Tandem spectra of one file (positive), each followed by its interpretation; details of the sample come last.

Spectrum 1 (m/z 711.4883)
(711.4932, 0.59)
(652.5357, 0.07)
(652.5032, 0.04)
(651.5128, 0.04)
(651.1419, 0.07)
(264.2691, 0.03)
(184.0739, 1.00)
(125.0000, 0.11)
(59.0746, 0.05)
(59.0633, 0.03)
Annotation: Unknown. Retention 345 s.

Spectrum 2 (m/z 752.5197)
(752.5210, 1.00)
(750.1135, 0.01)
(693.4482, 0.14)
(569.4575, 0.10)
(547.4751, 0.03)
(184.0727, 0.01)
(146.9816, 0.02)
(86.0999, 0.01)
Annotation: Main product ions: 693.4482 C37H67NaO8P+, 146.9816 C2H5NaO4P+. C40H76NNaO8P+; most likely C40H76NO8P as [M+Na]+. No structure assigned. Likely class: Glycerophospholipids. Retention 338 s.

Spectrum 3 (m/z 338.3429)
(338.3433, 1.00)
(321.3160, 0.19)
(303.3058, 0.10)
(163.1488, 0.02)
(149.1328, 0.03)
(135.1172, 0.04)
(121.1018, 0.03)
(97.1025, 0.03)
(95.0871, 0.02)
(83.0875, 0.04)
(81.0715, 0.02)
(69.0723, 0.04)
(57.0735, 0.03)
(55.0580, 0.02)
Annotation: Fragments: 321.3160 C22H41O+, 303.3058 C22H39+, 135.1172 C10H15+, 97.1025 C7H13+. Ion formula C22H44NO+; adduct and structure open. Retention 270 s.

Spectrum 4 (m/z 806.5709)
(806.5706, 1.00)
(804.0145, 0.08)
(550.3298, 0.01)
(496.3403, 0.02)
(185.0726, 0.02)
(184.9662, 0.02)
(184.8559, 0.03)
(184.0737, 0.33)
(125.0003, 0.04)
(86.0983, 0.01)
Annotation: Peaks explained: 184.0737 C5H15NO4P+, 125.0003 C2H6O4P+. Lipid: PC 38:6 (C46H80NO8P, [M+H]+). Sum composition; the individual chains are not resolved. Retention 365 s.

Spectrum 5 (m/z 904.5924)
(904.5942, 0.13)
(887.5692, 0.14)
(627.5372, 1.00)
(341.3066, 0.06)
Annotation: Assigned ions: 887.5692 C47H84O13P+, 627.5372 C41H71O4+, 341.3066 C21H41O3+. C47H87NO13P+; most likely C47H83O13P as [M+NH4]+. No structure assigned. Retention 354 s.

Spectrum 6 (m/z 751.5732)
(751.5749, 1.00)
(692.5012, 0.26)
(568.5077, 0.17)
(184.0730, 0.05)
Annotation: Lipid SM 36:2;O2 (C41H81N2O6P, [M+Na]+); chains and positions are not fixed. Retention 362 s.

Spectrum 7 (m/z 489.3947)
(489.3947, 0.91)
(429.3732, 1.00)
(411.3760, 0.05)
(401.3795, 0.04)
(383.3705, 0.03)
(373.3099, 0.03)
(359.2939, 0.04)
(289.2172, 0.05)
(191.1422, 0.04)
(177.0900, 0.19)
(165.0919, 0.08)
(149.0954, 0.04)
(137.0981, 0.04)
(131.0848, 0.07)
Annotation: Ion formula C31H53O4+; adduct and structure open. Retention 342 s.

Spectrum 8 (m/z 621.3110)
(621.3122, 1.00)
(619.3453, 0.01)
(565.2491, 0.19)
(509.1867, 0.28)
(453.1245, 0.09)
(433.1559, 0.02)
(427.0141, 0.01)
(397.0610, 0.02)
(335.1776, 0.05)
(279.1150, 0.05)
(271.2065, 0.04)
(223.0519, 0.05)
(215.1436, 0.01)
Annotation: Assigned ions: 565.2491 C29H43O7P2+, 509.1867 C25H35O7P2+, 453.1245 C21H27O7P2+. C33H51O7P2+; most likely C33H50O7P2 as [M+H]+. No structure assigned. Retention 293 s.
Chance of each structure for C33H50O7P2 [M+H]+: CC(C)(C)c1ccc(OP2OCC3(CO2)COP(=O)(Oc2ccc(C(C)(C)C)cc2C(C)(C)C)OC3)c(C(C)(C)C)c1 0.30; CC(C)(C)c1ccc(OP2(=O)OCC3(CO2)COP(=O)(c2ccc(C(C)(C)C)cc2C(C)(C)C)OC3)c(C(C)(C)C)c1 (in silico) 0.04; other 0.66

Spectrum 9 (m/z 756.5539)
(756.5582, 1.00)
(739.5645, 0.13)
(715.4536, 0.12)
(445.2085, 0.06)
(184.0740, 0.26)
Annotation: Lipid: PC 34:3 (C42H78NO8P, [M+H]+). Retention 246 s.

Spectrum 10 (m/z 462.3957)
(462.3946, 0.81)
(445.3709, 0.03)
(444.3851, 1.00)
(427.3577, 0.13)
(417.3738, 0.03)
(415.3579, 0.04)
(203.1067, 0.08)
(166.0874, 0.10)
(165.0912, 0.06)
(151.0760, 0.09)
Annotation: Fragments: 444.3851 C29H50NO2+, 427.3577 C29H47O2+, 166.0874 C9H12NO2+. Best ion formula, uncertain: C29H52NO3+. Retention 250 s.

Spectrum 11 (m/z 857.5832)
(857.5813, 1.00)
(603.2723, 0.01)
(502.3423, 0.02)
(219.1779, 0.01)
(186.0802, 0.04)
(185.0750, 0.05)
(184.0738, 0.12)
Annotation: Unassigned. Retention 343 s.

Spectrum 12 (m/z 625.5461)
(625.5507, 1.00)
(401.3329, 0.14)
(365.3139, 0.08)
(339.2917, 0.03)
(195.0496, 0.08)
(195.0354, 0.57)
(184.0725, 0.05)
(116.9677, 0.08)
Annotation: Not annotated. Retention 355 s.

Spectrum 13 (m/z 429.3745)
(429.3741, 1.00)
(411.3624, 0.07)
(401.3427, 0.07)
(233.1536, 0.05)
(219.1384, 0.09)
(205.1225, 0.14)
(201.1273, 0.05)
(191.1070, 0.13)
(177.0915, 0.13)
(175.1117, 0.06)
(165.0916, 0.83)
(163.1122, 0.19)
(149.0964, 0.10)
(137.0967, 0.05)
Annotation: Main product ions: 205.1225 C13H17O2+, 165.0916 C10H13O2+, 163.1122 C11H15O+. Ion formula C29H49O2+; adduct and structure open. Retention 327 s.

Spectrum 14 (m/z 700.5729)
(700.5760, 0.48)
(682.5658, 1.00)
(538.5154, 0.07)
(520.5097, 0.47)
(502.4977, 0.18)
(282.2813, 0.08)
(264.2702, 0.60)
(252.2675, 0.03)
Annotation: Main product ions: 682.5658 C40H76NO7+, 264.2702 C18H34N+. Fragments are those of a hexosylceramide. Mass fits HexCer 18:1;O2/16:0, C40H77NO8, as [M+H]+. Retention 370 s.

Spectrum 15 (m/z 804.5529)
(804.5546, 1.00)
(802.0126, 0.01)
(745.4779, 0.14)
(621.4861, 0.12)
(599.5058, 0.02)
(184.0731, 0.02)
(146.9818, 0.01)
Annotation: Peaks explained: 745.4779 C41H71NaO8P+, 146.9818 C2H5NaO4P+. C44H80NNaO8P+; most likely C44H80NO8P as [M+Na]+. No structure assigned. Likely class: Glycerophospholipids. Retention 361 s.

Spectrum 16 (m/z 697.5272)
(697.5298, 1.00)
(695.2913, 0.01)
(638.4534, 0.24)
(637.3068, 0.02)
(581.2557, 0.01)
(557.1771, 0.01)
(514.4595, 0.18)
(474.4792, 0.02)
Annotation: Fragment formulas: 638.4534 C34H66NNaO6P+, 514.4595 C32H61NNaO2+. Lipid SM 32:1;O2 (C37H75N2O6P, [M+Na]+); chains and positions are not fixed. Retention 310 s.

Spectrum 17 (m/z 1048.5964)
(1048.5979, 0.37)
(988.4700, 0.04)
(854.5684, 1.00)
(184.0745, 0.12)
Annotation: Unknown. Retention 344 s.

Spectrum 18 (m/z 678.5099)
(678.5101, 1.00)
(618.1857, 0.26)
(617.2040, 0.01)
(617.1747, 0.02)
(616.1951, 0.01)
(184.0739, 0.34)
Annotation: Fragments are those of a phosphatidylcholine. Mass fits PC 28:0, C36H72NO8P, as [M+H]+. Only the total of carbons and double bonds is known. Retention 315 s.

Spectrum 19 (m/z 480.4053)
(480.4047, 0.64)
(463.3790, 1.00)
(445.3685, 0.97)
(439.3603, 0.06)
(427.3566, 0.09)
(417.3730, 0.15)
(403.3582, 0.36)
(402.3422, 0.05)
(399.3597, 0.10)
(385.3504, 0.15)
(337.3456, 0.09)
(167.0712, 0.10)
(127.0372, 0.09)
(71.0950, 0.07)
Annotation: Assigned ions: 463.3790 C29H51O4+, 445.3685 C29H49O3+. Ion formula C29H54NO4+; adduct and structure open. Retention 296 s.

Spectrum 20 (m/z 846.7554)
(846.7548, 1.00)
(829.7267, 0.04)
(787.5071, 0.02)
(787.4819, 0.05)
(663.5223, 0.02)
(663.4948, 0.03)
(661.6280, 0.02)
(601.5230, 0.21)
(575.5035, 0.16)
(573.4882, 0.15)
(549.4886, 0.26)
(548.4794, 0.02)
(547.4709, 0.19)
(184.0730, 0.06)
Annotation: Assigned ions: 601.5230 C39H69O4+, 549.4886 C35H65O4+, 547.4709 C35H63O4+. Lipid: TG 50:3 (C53H96O6, [M+NH4]+). Retention 306 s.

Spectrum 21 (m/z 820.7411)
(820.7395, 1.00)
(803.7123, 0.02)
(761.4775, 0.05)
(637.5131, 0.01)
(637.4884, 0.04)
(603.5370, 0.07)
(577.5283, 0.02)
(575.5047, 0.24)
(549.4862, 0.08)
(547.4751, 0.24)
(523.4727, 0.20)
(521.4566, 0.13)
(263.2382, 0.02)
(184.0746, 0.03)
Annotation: [M+NH4]+ of TG 48:2, C51H94O6 (rule-based lipid annotation). Retention 329 s.

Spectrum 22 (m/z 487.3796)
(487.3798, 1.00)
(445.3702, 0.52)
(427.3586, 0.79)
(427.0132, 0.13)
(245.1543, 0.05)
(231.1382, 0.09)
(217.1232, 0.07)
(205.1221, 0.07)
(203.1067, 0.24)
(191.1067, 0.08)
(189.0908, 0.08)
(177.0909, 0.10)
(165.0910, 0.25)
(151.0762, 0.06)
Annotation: Main product ions: 445.3702 C29H49O3+, 427.3586 C29H47O2+, 165.0910 C10H13O2+. Ion formula C31H51O4+; adduct and structure open. Retention 291 s.

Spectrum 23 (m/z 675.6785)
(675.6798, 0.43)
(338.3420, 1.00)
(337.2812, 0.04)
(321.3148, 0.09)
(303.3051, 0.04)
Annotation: Fragment formulas: 338.3420 C22H44NO+, 321.3148 C22H41O+. Ion formula C44H87N2O2+; adduct and structure open. Retention 272 s.

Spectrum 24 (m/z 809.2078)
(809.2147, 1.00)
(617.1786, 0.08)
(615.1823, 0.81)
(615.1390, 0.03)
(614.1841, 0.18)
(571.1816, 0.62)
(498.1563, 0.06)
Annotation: Not annotated. Retention 320 s.

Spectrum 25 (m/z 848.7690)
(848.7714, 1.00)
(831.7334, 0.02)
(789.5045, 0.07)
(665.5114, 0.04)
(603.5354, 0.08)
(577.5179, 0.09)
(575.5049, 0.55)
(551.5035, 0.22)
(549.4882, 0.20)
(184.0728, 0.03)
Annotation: Main product ions: 577.5179 C37H69O4+, 575.5049 C37H67O4+, 551.5035 C35H67O4+, 549.4882 C35H65O4+. [M+NH4]+ of TG 50:2, C53H98O6 (rule-based lipid annotation). Retention 361 s.

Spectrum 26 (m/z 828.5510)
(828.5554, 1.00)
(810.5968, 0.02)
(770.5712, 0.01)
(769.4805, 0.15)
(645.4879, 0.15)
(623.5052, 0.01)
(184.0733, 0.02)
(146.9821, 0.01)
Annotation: Assigned ions: 769.4805 C43H71NaO8P+, 146.9821 C2H5NaO4P+. C46H80NNaO8P+; most likely C46H80NO8P as [M+Na]+. No structure assigned. Likely class: Glycerophospholipids. Retention 353 s.

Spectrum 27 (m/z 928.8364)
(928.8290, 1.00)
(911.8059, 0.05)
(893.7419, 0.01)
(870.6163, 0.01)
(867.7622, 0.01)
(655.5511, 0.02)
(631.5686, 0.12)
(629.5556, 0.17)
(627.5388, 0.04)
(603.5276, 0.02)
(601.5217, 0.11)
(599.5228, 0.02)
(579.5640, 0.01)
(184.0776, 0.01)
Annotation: Fragment formulas: 631.5686 C41H75O4+, 629.5556 C41H73O4+, 601.5217 C39H69O4+. [M+NH4]+ of TG 56:4, C59H106O6 (rule-based lipid annotation). Retention 309 s.

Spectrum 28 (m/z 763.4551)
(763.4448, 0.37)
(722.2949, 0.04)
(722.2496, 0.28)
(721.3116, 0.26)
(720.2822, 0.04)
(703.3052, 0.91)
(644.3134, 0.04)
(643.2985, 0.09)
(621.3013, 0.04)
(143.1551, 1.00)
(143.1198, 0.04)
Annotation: Unassigned. Retention 286 s.

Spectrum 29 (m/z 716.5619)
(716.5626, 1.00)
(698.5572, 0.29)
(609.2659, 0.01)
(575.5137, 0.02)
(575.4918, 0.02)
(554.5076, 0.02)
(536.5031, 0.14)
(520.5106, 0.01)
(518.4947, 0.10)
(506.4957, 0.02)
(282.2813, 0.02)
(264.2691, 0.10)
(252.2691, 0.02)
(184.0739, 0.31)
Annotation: Fragments: 536.5031 C34H66NO3+, 518.4947 C34H64NO2+, 184.0739 C5H15NO4P+. Level 3: PC O-32:2 | C40H78NO7P | [M+H]+. Only the total of carbons and double bonds is known. Retention 357 s.

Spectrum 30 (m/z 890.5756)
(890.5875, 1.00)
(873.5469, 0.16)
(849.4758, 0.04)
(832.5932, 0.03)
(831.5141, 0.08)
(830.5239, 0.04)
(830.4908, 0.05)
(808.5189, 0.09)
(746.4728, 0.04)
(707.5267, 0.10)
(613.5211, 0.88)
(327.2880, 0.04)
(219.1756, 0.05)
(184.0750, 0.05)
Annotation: Peaks explained: 873.5469 C46H82O13P+, 830.5239 C43H77NO12P+, 613.5211 C40H69O4+, 219.1756 C15H23O+. [M+NH4]+ of PI 37:4, C46H81O13P (rule-based lipid annotation). Retention 339 s.

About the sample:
Study organism: Homo sapiens/Rattus norvegicus
Method: QTOF positive mode
Title: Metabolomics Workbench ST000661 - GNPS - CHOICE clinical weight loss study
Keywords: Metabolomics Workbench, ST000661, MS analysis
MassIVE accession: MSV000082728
